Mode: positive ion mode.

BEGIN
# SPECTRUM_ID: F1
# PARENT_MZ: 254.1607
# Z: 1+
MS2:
70.0656 = 4 <C4H8N+ loss of C7H12N4O2>;
166.1339 = 5 <C9H16N3+ loss of C2H4N2O2>;
167.1176 = 4 <C9H15N2O+ loss of C2H5N3O>;
194.1289 = 51 <C10H16N3O+ loss of CH4N2O>;
195.1130 = 51 <C10H15N2O2+ loss of CH5N3>;
220.1080 = 4;
237.0487 = 4;
237.1341 = 6;
254.1611 = 100 <C11H20N5O2+ precursor>
END
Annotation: Likely formula C11H19N5O2 ([M+H]+, ion C11H20N5O2+). Likely class: Carboxylic acids and derivatives. Retention time: 180 s.
Chance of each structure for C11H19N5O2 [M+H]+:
- Verpacamide A, NC(N)=NCCCC1NC(=O)C2CCCN2C1=O, p=0.35
- something else, p=0.65

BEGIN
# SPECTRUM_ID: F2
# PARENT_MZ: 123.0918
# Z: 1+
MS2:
57.0704 = 3 <C4H9+ loss of C3H2N2>;
65.0393 = 8 <C5H5+ loss of C2H6N2>;
67.0549 = 8 <C5H7+ loss of C2H4N2>;
79.0548 = 8 <C6H7+ loss of CH4N2>;
81.0704 = 44 <C6H9+ loss of CH2N2>;
95.0496 = 11;
95.0860 = 10;
111.0443 = 5;
121.0400 = 17;
123.0919 = 100 <C7H11N2+ precursor>
END
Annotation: Composition C7H11N2+; not identified further. Retention time: 183 s.

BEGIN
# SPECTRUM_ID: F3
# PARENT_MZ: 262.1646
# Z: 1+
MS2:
60.0816 = 13 <C3H10N+>;
85.0290 = 100 <C4H5O2+ loss of C8H19NO3>;
144.1018 = 4 <C7H14NO2+ loss of C5H10O3>;
145.0495 = 34 <C6H9O4+ loss of C6H15NO>;
185.0809 = 5 <C9H13O4+ loss of C3H11NO>;
262.1649 = 65 <C12H24NO5+ precursor>
END
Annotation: Lipid: CAR 5:0;O (C12H23NO5, [M+H]+). Retention time: 185 s.

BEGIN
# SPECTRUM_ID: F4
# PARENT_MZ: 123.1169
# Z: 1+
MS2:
57.0707 = 7 <C4H9+ loss of C5H6>;
65.0394 = 18 <C5H5+ loss of C4H10>;
67.0549 = 20 <C5H7+ loss of C4H8>;
79.0550 = 12 <C6H7+ loss of C3H8>;
81.0704 = 100 <C6H9+ loss of C3H6>;
95.0498 = 21;
95.0860 = 20 <C7H11+ loss of C2H4>;
111.0448 = 12;
121.0399 = 33;
123.1170 = 91 <C9H15+ precursor>
END
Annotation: Composition C9H15+; not identified further. Retention time: 187 s.

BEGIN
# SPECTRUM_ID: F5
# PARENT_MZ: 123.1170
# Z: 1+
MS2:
57.0707 = 8 <C4H9+ loss of C5H6>;
65.0392 = 20 <C5H5+ loss of C4H10>;
67.0549 = 16 <C5H7+ loss of C4H8>;
79.0548 = 11 <C6H7+ loss of C3H8>;
81.0704 = 100 <C6H9+ loss of C3H6>;
95.0497 = 23;
95.0859 = 22 <C7H11+ loss of C2H4>;
111.0443 = 14;
121.0399 = 29;
123.1169 = 89 <C9H15+ precursor>
END
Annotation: Composition C9H15+; not identified further. Retention time: 197 s.

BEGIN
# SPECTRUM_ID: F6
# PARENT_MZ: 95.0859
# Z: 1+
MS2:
53.0393 = 3 <C4H5+ loss of C3H6>;
55.0550 = 19 <C4H7+ loss of C3H4>;
67.0549 = 65 <C5H7+ loss of C2H4>;
93.0703 = 10;
95.0859 = 100 <C7H11+ precursor>
END
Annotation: Composition C7H11+; not identified further. Retention time: 199 s.
Chance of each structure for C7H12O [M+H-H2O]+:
- 2E,4Z-Heptadien-1-ol, CCC=CC=CCO, p=0.13
- something else, p=0.87

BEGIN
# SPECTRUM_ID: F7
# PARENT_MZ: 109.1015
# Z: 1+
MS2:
55.0550 = 6 <C4H7+ loss of C4H6>;
67.0549 = 83 <C5H7+ loss of C3H6>;
67.9356 = 9;
79.0546 = 6 <C6H7+ loss of C2H6>;
81.0705 = 24 <C6H9+ loss of C2H4>;
107.0858 = 4;
109.1015 = 100 <C8H13+ precursor>
END
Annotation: Composition C8H13+; not identified further. Retention time: 199 s.

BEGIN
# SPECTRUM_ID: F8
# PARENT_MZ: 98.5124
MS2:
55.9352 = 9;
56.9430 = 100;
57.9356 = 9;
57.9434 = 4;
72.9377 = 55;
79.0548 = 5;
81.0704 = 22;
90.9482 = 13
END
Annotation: No annotation. Retention time: 205 s.

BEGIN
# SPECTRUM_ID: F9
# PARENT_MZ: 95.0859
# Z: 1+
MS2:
53.0393 = 3 <C4H5+ loss of C3H6>;
55.0550 = 21 <C4H7+ loss of C3H4>;
65.0392 = 3 <C5H5+ loss of C2H6>;
67.0549 = 63 <C5H7+ loss of C2H4>;
93.0704 = 11;
95.0859 = 100 <C7H11+ precursor>
END
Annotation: Composition C7H11+; not identified further. Retention time: 209 s.
Chance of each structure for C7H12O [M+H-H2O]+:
- 2E,4Z-Heptadien-1-ol, CCC=CC=CCO, p=0.13
- something else, p=0.87

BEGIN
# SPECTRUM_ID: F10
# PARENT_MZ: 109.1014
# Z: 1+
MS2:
55.0550 = 5 <C4H7+ loss of C4H6>;
67.0549 = 73 <C5H7+ loss of C3H6>;
67.9355 = 11;
69.0704 = 3 <C5H9+ loss of C3H4>;
79.0547 = 5 <C6H7+ loss of C2H6>;
81.0704 = 30 <C6H9+ loss of C2H4>;
109.1015 = 100 <C8H13+ precursor>
END
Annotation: Composition C8H13+; not identified further. Retention time: 210 s.

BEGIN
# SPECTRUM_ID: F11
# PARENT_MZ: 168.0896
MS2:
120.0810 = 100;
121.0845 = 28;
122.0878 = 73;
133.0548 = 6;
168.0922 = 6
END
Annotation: Unassigned. Retention time: 216 s.

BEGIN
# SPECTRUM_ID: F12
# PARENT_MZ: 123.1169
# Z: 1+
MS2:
57.0707 = 8 <C4H9+ loss of C5H6>;
65.0392 = 19 <C5H5+ loss of C4H10>;
67.0549 = 20 <C5H7+ loss of C4H8>;
79.0549 = 13 <C6H7+ loss of C3H8>;
81.0705 = 100 <C6H9+ loss of C3H6>;
95.0496 = 26;
95.0860 = 23 <C7H11+ loss of C2H4>;
111.0445 = 11;
121.0399 = 32;
123.1171 = 98 <C9H15+ precursor>
END
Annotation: Composition C9H15+; not identified further. Retention time: 220 s.

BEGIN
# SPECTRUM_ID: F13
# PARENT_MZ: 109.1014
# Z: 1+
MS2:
55.0550 = 6 <C4H7+ loss of C4H6>;
67.0550 = 74 <C5H7+ loss of C3H6>;
67.9355 = 6;
69.0705 = 3 <C5H9+ loss of C3H4>;
79.0549 = 5 <C6H7+ loss of C2H6>;
81.0705 = 27 <C6H9+ loss of C2H4>;
107.0860 = 4;
109.1016 = 100 <C8H13+ precursor>
END
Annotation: Composition C8H13+; not identified further. May be an in-source fragment. Retention time: 220 s.

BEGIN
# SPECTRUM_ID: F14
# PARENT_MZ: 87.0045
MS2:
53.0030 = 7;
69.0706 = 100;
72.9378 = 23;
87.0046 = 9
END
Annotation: Unassigned. Retention time: 222 s.

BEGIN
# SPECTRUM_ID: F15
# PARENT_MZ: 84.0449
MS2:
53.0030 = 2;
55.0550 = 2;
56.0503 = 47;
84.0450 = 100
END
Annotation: Unknown. Retention time: 225 s.

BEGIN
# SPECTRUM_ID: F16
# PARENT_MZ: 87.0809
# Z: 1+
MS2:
53.0030 = 7;
69.0706 = 100 <C5H9+ loss of H2O>;
72.9377 = 54;
77.9993 = 6;
87.0810 = 25 <C5H11O+ precursor>
END
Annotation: Composition C5H11O+; not identified further. Retention time: 230 s.
Chance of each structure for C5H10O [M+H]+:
- Cyclopentanol, OC1CCCC1, p=0.18
- 2-methyl-3-buten-2-ol, C=CC(C)(C)O, p=0.05
- 2-Methyltetrahydrofuran, CC1CCCO1, p=0.05
- 3-Methyl-3-buten-2-ol, (R)-, C=C(C)C(C)O, p=0.03
- something else, p=0.69

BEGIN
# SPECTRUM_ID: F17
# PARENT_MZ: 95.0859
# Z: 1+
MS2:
55.0550 = 19 <C4H7+ loss of C3H4>;
65.0392 = 2 <C5H5+ loss of C2H6>;
67.0549 = 62 <C5H7+ loss of C2H4>;
93.0703 = 12;
95.0859 = 100 <C7H11+ precursor>
END
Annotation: Composition C7H11+; not identified further. Retention time: 231 s.
Chance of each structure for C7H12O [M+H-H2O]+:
- 2E,4Z-Heptadien-1-ol, CCC=CC=CCO, p=0.13
- something else, p=0.87

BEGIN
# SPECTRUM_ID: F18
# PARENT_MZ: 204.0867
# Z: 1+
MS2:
84.0449 = 51 <C4H6NO+ loss of C4H8O4>;
96.0448 = 6 <C5H6NO+ loss of C3H8O4>;
98.0603 = 8 <C5H8NO+ loss of C3H6O4>;
126.0551 = 100 <C6H8NO2+ loss of C2H6O3>;
138.0549 = 61 <C7H8NO2+ loss of CH6O3>;
144.0655 = 21 <C6H10NO3+ loss of C2H4O2>;
158.1175 = 23;
168.0656 = 8 <C8H10NO3+ loss of 2 H2O>;
186.0766 = 5 <C8H12NO4+ loss of H2O>;
204.0869 = 6 <C8H14NO5+ precursor>
END
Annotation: Putatively N-acetylglucosamine (C8H15NO6, [M+H-H2O]+): CC(=O)NC1C(O)OC(CO)C(O)C1O. Retention time: 239 s.

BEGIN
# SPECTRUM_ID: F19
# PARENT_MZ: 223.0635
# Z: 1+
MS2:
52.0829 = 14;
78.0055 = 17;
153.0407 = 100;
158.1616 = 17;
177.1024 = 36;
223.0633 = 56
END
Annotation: No confident match or formula. Retention time: 239 s.

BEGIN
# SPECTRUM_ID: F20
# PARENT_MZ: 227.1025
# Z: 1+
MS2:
70.0658 = 100 <C4H8N+ loss of C6H7NO4>;
84.0450 = 11 <C4H6NO+ loss of C6H9NO3>;
163.0978 = 18;
181.0970 = 41 <C9H13N2O2+ loss of CH2O2>;
195.1254 = 7;
209.0922 = 39 <C10H13N2O3+ loss of H2O>;
227.1044 = 6 <C10H15N2O4+ precursor>
END
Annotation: Likely formula C10H14N2O4 ([M+H]+, ion C10H15N2O4+). Likely class: Carboxylic acids and derivatives. Retention time: 240 s.
Chance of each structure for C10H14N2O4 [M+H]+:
- Cyclo(Pro-Glu), O=C(O)CCC1NC(=O)C2CCCN2C1=O, p=0.43
- CC(C(=O)O)N1CC(=O)N2CCCC2C1=O, p=0.04
- something else, p=0.53

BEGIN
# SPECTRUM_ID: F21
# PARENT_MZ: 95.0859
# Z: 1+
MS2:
53.0394 = 3 <C4H5+ loss of C3H6>;
55.0550 = 18 <C4H7+ loss of C3H4>;
67.0549 = 64 <C5H7+ loss of C2H4>;
93.0704 = 13;
95.0859 = 100 <C7H11+ precursor>
END
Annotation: Composition C7H11+; not identified further. Retention time: 241 s.
Chance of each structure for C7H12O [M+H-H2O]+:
- 2E,4Z-Heptadien-1-ol, CCC=CC=CCO, p=0.13
- something else, p=0.87

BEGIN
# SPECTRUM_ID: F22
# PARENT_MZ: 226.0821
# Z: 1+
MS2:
124.0507 = 20 <C5H6N3O+ loss of C4H6O3>;
152.0455 = 100 <C6H6N3O2+ loss of C3H6O2>;
166.0613 = 4 <C7H8N3O2+ loss of C2H4O2>;
169.0981 = 7;
170.0567 = 4 <C6H8N3O3+ loss of C3H4O>;
176.0453 = 21 <C8H6N3O2+ loss of CH6O2>;
184.0713 = 11 <C7H10N3O3+ loss of C2H2O>;
194.0560 = 34 <C8H8N3O3+ loss of CH4O>;
208.0730 = 5 <C9H10N3O3+ loss of H2O>
END
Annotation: Likely formula C9H11N3O4 ([M+H]+, ion C9H12N3O4+). Retention time: 247 s.

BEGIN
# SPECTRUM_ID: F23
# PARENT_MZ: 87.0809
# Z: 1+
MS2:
53.0029 = 9;
67.0549 = 5;
69.0706 = 100 <C5H9+ loss of H2O>;
72.9377 = 56;
77.9994 = 8;
87.0809 = 22 <C5H11O+ precursor>
END
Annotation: Composition C5H11O+; not identified further. Retention time: 251 s.
Chance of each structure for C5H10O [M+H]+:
- Cyclopentanol, OC1CCCC1, p=0.18
- 2-methyl-3-buten-2-ol, C=CC(C)(C)O, p=0.05
- 2-Methyltetrahydrofuran, CC1CCCO1, p=0.05
- 3-Methyl-3-buten-2-ol, (R)-, C=C(C)C(C)O, p=0.03
- something else, p=0.69

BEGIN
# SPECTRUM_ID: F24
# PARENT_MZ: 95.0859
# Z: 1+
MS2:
53.0394 = 4 <C4H5+ loss of C3H6>;
55.0550 = 17 <C4H7+ loss of C3H4>;
67.0549 = 60 <C5H7+ loss of C2H4>;
93.0703 = 12;
95.0859 = 100 <C7H11+ precursor>
END
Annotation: Composition C7H11+; not identified further. Retention time: 252 s.
Chance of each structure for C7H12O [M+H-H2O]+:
- 2E,4Z-Heptadien-1-ol, CCC=CC=CCO, p=0.13
- something else, p=0.87

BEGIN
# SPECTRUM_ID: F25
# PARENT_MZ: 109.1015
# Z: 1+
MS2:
55.0549 = 5 <C4H7+ loss of C4H6>;
67.0549 = 82 <C5H7+ loss of C3H6>;
67.9355 = 10;
69.0705 = 4 <C5H9+ loss of C3H4>;
79.0548 = 5 <C6H7+ loss of C2H6>;
81.0704 = 31 <C6H9+ loss of C2H4>;
109.1015 = 100 <C8H13+ precursor>
END
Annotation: Composition C8H13+; not identified further. Retention time: 253 s.

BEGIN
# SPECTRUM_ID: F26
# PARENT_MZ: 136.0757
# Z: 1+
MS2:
91.0547 = 100 <C7H7+ loss of CH3NO>;
118.0651 = 5 <C8H8N+ loss of H2O>;
119.0493 = 68 <C8H7O+ loss of NH3>;
136.0758 = 100 <C8H10NO+ precursor>
END
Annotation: Composition C8H10NO+; not identified further. May be an in-source fragment. Retention time: 254 s.

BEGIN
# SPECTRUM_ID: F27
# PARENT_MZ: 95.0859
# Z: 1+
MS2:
53.0393 = 3 <C4H5+ loss of C3H6>;
55.0550 = 20 <C4H7+ loss of C3H4>;
65.0393 = 3 <C5H5+ loss of C2H6>;
67.0549 = 67 <C5H7+ loss of C2H4>;
93.0704 = 10;
95.0860 = 100 <C7H11+ precursor>
END
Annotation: Composition C7H11+; not identified further. Retention time: 263 s.
Chance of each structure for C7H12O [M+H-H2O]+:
- 2E,4Z-Heptadien-1-ol, CCC=CC=CCO, p=0.13
- something else, p=0.87

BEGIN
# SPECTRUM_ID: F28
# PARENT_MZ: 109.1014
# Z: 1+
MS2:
55.0550 = 8 <C4H7+ loss of C4H6>;
67.0549 = 70 <C5H7+ loss of C3H6>;
67.9355 = 9;
69.0705 = 3 <C5H9+ loss of C3H4>;
79.0546 = 6 <C6H7+ loss of C2H6>;
81.0704 = 30 <C6H9+ loss of C2H4>;
91.0547 = 4;
107.0859 = 5;
109.1015 = 100 <C8H13+ precursor>
END
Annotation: Composition C8H13+; not identified further. Retention time: 265 s.

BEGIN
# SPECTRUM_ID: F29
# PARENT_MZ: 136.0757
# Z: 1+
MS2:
55.9352 = 7;
90.9482 = 5;
91.0547 = 100 <C7H7+ loss of CH3NO>;
118.0655 = 5 <C8H8N+ loss of H2O>;
119.0494 = 67 <C8H7O+ loss of NH3>;
136.0758 = 96 <C8H10NO+ precursor>
END
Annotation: Composition C8H10NO+; not identified further. May be an in-source fragment. Retention time: 267 s.

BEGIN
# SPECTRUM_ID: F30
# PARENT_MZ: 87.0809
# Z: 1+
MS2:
53.0030 = 8;
69.0706 = 100 <C5H9+ loss of H2O>;
72.9378 = 60;
77.9992 = 5;
87.0810 = 23 <C5H11O+ precursor>
END
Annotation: Composition C5H11O+; not identified further. Retention time: 267 s.
Chance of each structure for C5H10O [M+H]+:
- Cyclopentanol, OC1CCCC1, p=0.18
- 2-methyl-3-buten-2-ol, C=CC(C)(C)O, p=0.05
- 2-Methyltetrahydrofuran, CC1CCCO1, p=0.05
- 3-Methyl-3-buten-2-ol, (R)-, C=C(C)C(C)O, p=0.03
- something else, p=0.69

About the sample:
Organism or sample type: Caenorhabditis elegans
Mass spectrometer: Q Exactive HF
Method: MS2 acquisition: top5
Material: worm body (endo-metabolome)
Genotype: wild type (N2)
Study: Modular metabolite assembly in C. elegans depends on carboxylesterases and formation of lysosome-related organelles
